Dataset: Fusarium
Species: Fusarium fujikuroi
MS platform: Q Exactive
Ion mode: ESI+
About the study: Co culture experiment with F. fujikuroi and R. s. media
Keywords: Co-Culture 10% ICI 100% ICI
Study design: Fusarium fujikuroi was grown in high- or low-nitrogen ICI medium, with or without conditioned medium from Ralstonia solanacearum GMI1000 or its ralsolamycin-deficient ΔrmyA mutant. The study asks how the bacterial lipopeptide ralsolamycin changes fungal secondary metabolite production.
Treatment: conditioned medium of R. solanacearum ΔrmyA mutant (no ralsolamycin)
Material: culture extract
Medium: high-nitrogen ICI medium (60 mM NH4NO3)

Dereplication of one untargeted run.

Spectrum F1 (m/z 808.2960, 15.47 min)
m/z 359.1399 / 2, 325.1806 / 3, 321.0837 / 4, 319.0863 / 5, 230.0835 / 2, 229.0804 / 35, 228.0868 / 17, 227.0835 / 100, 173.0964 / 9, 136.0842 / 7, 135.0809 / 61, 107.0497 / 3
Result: Not annotated.

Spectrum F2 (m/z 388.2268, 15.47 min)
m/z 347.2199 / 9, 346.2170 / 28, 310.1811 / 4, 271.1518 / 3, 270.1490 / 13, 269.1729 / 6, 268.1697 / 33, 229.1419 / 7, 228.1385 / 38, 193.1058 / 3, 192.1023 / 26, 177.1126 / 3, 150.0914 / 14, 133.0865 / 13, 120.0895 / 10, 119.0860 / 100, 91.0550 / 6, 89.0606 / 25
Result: Ion C26H30NO2+, likely [M+H]+ of C26H29NO2; structure open. Class: Benzene and substituted derivatives. (p = 0.99).
Peak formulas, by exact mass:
91.0550 = C7H7+
119.0860 = C9H11+
150.0914 = C9H12NO+
192.1023 = C11H14NO2+
228.1385 = C15H18NO+
268.1697 = C18H22NO+
270.1490 = C17H20NO2+
346.2170 = C24H28NO+ (C2H2O lost)

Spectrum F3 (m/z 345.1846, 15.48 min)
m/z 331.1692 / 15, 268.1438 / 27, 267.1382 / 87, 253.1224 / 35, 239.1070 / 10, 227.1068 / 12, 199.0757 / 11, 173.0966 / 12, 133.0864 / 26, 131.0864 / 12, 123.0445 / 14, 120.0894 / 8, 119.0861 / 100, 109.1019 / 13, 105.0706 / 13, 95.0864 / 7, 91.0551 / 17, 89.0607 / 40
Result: Ion formula C24H25O2+; adduct and structure open. This ion alone may not settle the call. (p = 0.92).
Peak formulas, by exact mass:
91.0551 = C7H7+
95.0864 = C7H11+
105.0706 = C8H9+
109.1019 = C8H13+
119.0861 = C9H11+
123.0445 = C7H7O2+
131.0864 = C10H11+
173.0966 = C12H13O+
199.0757 = C13H11O2+
227.1068 = C15H15O2+
239.1070 = C16H15O2+
253.1224 = C17H17O2+ (C7H8 lost)
267.1382 = C18H19O2+ (C6H6 lost)
331.1692 = C23H23O2+ (CH2 lost)

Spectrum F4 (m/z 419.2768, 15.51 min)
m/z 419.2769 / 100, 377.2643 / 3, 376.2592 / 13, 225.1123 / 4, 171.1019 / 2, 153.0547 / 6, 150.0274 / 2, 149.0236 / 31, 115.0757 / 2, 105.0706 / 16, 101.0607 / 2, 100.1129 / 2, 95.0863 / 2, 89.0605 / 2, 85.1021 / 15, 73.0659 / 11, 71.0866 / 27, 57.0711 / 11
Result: Ion C23H40NaO5+, likely [M+Na]+ of C23H40O5; structure open. This ion alone may not settle the call. (p = 0.92).
Peak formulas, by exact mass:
57.0711 = C4H9+
71.0866 = C5H11+
73.0659 = C4H9O+
85.1021 = C6H13+
95.0863 = C7H11+
101.0607 = C5H9O2+
105.0706 = C8H9+
115.0757 = C6H11O2+
149.0236 = C8H5O3+
153.0547 = C8H9O3+
171.1019 = C9H15O3+
225.1123 = C12H17O4+
419.2769 = precursor

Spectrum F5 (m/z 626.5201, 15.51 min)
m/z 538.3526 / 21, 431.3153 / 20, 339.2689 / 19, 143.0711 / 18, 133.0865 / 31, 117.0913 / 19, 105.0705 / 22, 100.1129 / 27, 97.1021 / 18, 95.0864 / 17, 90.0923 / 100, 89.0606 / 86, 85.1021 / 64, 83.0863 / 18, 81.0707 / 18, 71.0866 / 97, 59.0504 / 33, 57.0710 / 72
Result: Ion formula C33H72NO9+; adduct and structure open. Class: Organooxygen compounds. (p = 0.96).
Peak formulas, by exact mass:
57.0710 = C4H9+
59.0504 = C3H7O+
71.0866 = C5H11+
81.0707 = C6H9+
83.0863 = C6H11+
85.1021 = C6H13+
95.0864 = C7H11+
97.1021 = C7H13+
105.0705 = C8H9+
117.0913 = C6H13O2+
339.2689 = C24H35O+

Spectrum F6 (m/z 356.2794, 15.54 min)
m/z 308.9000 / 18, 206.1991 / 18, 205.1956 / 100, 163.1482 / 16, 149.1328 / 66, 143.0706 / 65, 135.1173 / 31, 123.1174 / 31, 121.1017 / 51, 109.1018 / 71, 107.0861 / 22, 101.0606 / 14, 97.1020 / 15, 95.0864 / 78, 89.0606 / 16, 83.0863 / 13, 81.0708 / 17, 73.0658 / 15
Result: Ion C20H38NO4+, likely [M+NH4]+ of C20H34O4; structure open. Class: Prenol lipids. (p = 0.97).
Peak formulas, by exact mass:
73.0658 = C4H9O+
81.0708 = C6H9+
83.0863 = C6H11+
95.0864 = C7H11+
97.1020 = C7H13+
101.0606 = C5H9O2+
107.0861 = C8H11+
109.1018 = C8H13+
121.1017 = C9H13+
123.1174 = C9H15+
135.1173 = C10H15+
149.1328 = C11H17+
163.1482 = C12H19+
205.1956 = C15H25+

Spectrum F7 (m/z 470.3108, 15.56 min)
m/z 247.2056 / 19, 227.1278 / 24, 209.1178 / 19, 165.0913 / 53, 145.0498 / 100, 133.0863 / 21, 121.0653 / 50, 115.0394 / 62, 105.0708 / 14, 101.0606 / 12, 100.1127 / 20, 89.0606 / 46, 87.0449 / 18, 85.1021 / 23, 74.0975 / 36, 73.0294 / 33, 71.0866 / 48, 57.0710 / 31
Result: Ion formula C25H44NO7+; adduct and structure open. (p = 0.96).
Peak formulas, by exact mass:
57.0710 = C4H9+
71.0866 = C5H11+
73.0294 = C3H5O2+
85.1021 = C6H13+
87.0449 = C4H7O2+
101.0606 = C5H9O2+
105.0708 = C8H9+
115.0394 = C5H7O3+
121.0653 = C8H9O+
145.0498 = C6H9O4+
165.0913 = C10H13O2+
209.1178 = C12H17O3+
227.1278 = C12H19O4+
247.2056 = C17H27O+

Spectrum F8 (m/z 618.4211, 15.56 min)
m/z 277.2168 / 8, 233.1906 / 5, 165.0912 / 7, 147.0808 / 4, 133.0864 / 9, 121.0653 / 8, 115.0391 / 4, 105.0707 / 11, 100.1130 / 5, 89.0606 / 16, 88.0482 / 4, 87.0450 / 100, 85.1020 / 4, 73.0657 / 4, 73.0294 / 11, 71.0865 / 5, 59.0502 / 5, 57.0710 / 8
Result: Ion C32H60NO10+, likely [M+NH4]+ of C32H56O10; structure open. (p = 0.95).
Peak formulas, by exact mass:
57.0710 = C4H9+
59.0502 = C3H7O+
71.0865 = C5H11+
73.0294 = C3H5O2+
87.0450 = C4H7O2+
89.0606 = C4H9O2+
105.0707 = C8H9+
115.0391 = C5H7O3+
121.0653 = C8H9O+
133.0864 = C6H13O3+
165.0912 = C10H13O2+
233.1906 = C16H25O+
277.2168 = C18H29O2+
Chance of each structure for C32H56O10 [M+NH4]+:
20% CCCCCCCCc1ccc(OCCOCCOCCOCCOCCOCCOCCOCCOC(C)=O)cc1
5% CC(=O)OCCOCCOCCOCCOCCOCCOCCOCCOc1ccc(C(C)(C)CC(C)(C)C)cc1 (in silico)
75% none of these

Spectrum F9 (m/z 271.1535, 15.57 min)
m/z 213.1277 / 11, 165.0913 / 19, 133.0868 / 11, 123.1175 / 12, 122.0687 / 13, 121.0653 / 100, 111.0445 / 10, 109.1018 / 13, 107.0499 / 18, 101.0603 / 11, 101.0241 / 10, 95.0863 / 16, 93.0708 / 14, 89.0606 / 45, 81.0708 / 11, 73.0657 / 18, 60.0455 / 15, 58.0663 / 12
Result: Ion C14H23O5+, likely [M+H]+ of C14H22O5; structure open. (p = 0.94).
Peak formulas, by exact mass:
73.0657 = C4H9O+
81.0708 = C6H9+
89.0606 = C4H9O2+
93.0708 = C7H9+
95.0863 = C7H11+
101.0241 = C4H5O3+
101.0603 = C5H9O2+
107.0499 = C7H7O+
109.1018 = C8H13+
111.0445 = C6H7O2+
121.0653 = C8H9O+
123.1175 = C9H15+
133.0868 = C6H13O3+
165.0913 = C10H13O2+

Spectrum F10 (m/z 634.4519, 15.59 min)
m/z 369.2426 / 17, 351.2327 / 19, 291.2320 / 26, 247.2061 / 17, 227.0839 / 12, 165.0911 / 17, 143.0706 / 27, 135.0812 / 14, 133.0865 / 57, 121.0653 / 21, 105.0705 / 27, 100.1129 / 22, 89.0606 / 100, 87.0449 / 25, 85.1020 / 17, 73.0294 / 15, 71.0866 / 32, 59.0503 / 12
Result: Ion formula C33H64NO10+; adduct and structure open. (p = 1.00).
Peak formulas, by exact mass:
59.0503 = C3H7O+
71.0866 = C5H11+
73.0294 = C3H5O2+
85.1020 = C6H13+
87.0449 = C4H7O2+
89.0606 = C4H9O2+
105.0705 = C8H9+
121.0653 = C8H9O+
133.0865 = C6H13O3+
135.0812 = C9H11O+
165.0911 = C10H13O2+
247.2061 = C17H27O+
291.2320 = C19H31O2+

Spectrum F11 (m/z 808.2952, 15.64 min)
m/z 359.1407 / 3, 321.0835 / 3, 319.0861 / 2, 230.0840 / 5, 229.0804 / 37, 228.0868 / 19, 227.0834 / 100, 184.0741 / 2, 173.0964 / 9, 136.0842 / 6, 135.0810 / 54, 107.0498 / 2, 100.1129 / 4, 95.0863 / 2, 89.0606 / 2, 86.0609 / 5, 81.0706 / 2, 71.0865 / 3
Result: Unknown.

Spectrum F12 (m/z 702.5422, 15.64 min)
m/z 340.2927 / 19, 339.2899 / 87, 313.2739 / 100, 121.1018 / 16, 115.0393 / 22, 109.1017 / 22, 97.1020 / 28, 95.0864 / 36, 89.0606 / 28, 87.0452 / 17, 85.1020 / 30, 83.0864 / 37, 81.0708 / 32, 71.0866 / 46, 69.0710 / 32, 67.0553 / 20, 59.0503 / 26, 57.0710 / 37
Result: Ion formula C39H77NO7P+; adduct and structure open. Class: Glycerophospholipids. (p = 1.00).
Peak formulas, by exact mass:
57.0710 = C4H9+
59.0503 = C3H7O+
67.0553 = C5H7+
69.0710 = C5H9+
71.0866 = C5H11+
81.0708 = C6H9+
83.0864 = C6H11+
85.1020 = C6H13+
87.0452 = C4H7O2+
95.0864 = C7H11+
97.1020 = C7H13+
109.1017 = C8H13+
115.0393 = C5H7O3+
121.1018 = C9H13+
313.2739 = C19H37O3+
339.2899 = C21H39O3+

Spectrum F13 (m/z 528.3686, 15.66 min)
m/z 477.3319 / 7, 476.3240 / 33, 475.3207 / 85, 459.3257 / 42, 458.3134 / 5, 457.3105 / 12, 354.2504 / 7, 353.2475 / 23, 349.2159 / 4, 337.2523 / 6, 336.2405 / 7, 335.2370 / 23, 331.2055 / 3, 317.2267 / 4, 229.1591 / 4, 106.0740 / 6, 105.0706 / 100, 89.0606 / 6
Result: Ion C32H50NO5+, likely [M+NH4]+ of C32H46O5; structure open. Class: Steroids and steroid derivatives. (p = 0.99).
Peak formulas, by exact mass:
105.0706 = C8H9+
335.2370 = C24H31O+
337.2523 = C24H33O+
353.2475 = C24H33O2+
457.3105 = C32H41O2+ (H9NO3 lost)
475.3207 = C32H43O3+ (2 H2O + NH3 lost)

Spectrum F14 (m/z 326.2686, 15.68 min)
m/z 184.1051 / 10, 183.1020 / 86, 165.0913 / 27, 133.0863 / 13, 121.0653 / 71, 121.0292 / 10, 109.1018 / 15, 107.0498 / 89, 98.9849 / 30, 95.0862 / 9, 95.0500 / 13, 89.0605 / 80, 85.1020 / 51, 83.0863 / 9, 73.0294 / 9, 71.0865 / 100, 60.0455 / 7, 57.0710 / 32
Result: Ion formula C19H36NO3+; adduct and structure open. (p = 1.00).
Peak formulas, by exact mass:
57.0710 = C4H9+
71.0865 = C5H11+
73.0294 = C3H5O2+
83.0863 = C6H11+
85.1020 = C6H13+
95.0500 = C6H7O+
95.0862 = C7H11+
107.0498 = C7H7O+
109.1018 = C8H13+
121.0292 = C7H5O2+
121.0653 = C8H9O+
165.0913 = C10H13O2+
183.1020 = C10H15O3+

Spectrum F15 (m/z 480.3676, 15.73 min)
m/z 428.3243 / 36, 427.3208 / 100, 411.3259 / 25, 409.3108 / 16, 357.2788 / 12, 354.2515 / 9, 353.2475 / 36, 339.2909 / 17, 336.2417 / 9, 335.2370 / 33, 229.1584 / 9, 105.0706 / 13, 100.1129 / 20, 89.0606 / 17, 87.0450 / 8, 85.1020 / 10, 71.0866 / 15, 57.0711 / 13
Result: Ion C28H50NO5+, likely [M+NH4]+ of C28H46O5; structure open. Class: Steroids and steroid derivatives. (p = 0.94).
Peak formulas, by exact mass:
57.0711 = C4H9+
71.0866 = C5H11+
85.1020 = C6H13+
87.0450 = C4H7O2+
105.0706 = C8H9+
229.1584 = C16H21O+
339.2909 = C21H39O3+
409.3108 = C28H41O2+ (H9NO3 lost)
427.3208 = C28H43O3+ (2 H2O + NH3 lost)

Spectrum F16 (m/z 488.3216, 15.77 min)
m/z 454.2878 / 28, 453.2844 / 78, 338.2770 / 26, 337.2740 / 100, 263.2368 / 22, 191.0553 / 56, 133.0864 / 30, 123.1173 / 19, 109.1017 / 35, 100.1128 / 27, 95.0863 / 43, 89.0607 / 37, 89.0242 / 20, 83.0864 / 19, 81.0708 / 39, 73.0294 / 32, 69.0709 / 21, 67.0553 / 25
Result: Ion formula C25H46NO8+; adduct and structure open. (p = 1.00).
Peak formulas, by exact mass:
67.0553 = C5H7+
69.0709 = C5H9+
73.0294 = C3H5O2+
81.0708 = C6H9+
83.0864 = C6H11+
89.0242 = C3H5O3+
89.0607 = C4H9O2+
95.0863 = C7H11+
109.1017 = C8H13+
123.1173 = C9H15+
133.0864 = C6H13O3+
191.0553 = C7H11O6+
263.2368 = C18H31O+
337.2740 = C21H37O3+
453.2844 = C25H41O7+ (H2O + NH3 lost)

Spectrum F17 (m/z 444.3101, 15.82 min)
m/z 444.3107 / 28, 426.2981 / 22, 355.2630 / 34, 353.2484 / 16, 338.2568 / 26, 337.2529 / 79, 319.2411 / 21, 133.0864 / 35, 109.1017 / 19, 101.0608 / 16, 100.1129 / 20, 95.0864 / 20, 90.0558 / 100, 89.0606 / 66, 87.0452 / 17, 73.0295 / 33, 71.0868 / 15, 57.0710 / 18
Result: Ion formula C27H42NO4+; adduct and structure open. (p = 0.96).
Peak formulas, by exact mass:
57.0710 = C4H9+
71.0868 = C5H11+
73.0295 = C3H5O2+
87.0452 = C4H7O2+
90.0558 = C3H8NO2+
95.0864 = C7H11+
100.1129 = C6H14N+
101.0608 = C5H9O2+
109.1017 = C8H13+
337.2529 = C24H33O+
353.2484 = C24H33O2+ (C3H9NO2 lost)
355.2630 = C24H35O2+ (C3H7NO2 lost)
444.3107 = precursor

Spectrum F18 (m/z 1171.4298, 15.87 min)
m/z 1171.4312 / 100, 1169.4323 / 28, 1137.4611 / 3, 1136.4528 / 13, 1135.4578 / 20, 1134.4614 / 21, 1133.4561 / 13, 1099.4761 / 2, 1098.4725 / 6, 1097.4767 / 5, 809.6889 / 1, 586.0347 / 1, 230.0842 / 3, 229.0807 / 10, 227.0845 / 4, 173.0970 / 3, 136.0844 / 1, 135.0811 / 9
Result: Not annotated.

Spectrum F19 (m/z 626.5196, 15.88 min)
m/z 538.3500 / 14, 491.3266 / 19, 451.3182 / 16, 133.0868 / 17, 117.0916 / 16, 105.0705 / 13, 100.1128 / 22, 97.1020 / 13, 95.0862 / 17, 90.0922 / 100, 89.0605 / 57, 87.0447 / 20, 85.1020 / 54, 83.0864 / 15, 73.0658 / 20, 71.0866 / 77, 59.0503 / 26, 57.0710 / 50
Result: Ion formula C33H72NO9+; adduct and structure open. Class: Organooxygen compounds. (p = 0.96).
Peak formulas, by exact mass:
57.0710 = C4H9+
59.0503 = C3H7O+
71.0866 = C5H11+
73.0658 = C4H9O+
83.0864 = C6H11+
85.1020 = C6H13+
87.0447 = C4H7O2+
95.0862 = C7H11+
97.1020 = C7H13+
105.0705 = C8H9+
117.0916 = C6H13O2+

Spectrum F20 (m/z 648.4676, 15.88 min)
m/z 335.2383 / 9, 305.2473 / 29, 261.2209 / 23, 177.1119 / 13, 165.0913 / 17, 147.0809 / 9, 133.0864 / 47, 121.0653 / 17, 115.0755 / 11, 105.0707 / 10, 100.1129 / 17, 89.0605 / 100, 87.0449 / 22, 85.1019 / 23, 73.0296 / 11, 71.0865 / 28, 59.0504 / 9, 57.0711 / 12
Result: Ion formula C34H66NO10+; adduct and structure open. Class: Phenol ethers. (p = 0.97).
Peak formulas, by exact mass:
57.0711 = C4H9+
59.0504 = C3H7O+
71.0865 = C5H11+
73.0296 = C3H5O2+
85.1019 = C6H13+
87.0449 = C4H7O2+
105.0707 = C8H9+
115.0755 = C6H11O2+
121.0653 = C8H9O+
147.0809 = C10H11O+
165.0913 = C10H13O2+
261.2209 = C18H29O+
305.2473 = C20H33O2+
335.2383 = C24H31O+
